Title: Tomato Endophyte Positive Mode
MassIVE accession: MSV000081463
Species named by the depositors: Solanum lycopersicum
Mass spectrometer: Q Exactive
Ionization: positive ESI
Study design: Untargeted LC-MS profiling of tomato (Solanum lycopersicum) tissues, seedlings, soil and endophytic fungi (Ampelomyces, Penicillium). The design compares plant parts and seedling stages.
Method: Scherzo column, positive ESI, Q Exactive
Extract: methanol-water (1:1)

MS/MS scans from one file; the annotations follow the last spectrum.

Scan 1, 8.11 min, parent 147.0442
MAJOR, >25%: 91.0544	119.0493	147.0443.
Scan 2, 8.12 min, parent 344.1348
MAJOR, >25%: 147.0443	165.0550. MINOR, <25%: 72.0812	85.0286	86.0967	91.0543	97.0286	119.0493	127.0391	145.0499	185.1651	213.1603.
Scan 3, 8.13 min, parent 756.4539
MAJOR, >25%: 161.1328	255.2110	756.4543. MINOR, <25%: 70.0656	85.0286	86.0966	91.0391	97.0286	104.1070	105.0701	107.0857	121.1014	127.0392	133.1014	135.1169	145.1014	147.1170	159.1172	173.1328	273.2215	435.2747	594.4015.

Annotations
1 (147.0442): Main product ions: 119.0493 C8H7O+, 91.0544 C7H7+. Composition C9H7O2+; not identified further.
2 (344.1348): Composition C15H22NO8+; not identified further. Likely class: Organooxygen compounds.
3 (756.4539): C39H66NO13+; most likely C39H65NO13 as [M+H]+. No structure assigned. Likely class: Steroids and steroid derivatives.
Chance of each structure for C39H65NO13 [M+H]+: CC1CNC2(OC3CC4C5CCC6CC(OC7OC(CO)C(O)C(O)C7O)CCC6(C)C5CCC4(C)C3C2C)C(OC2OC(CO)C(O)C(O)C2O)C1 (in silico): 9%; CC1CNC2(OC3CC4C5CCC6CC(OC7OC(CO)C(OC8OC(CO)C(O)C(O)C8O)C(O)C7O)CCC6(C)C5CCC4(C)C3C2C)C(O)C1 (in silico): 4%; none of these: 87%
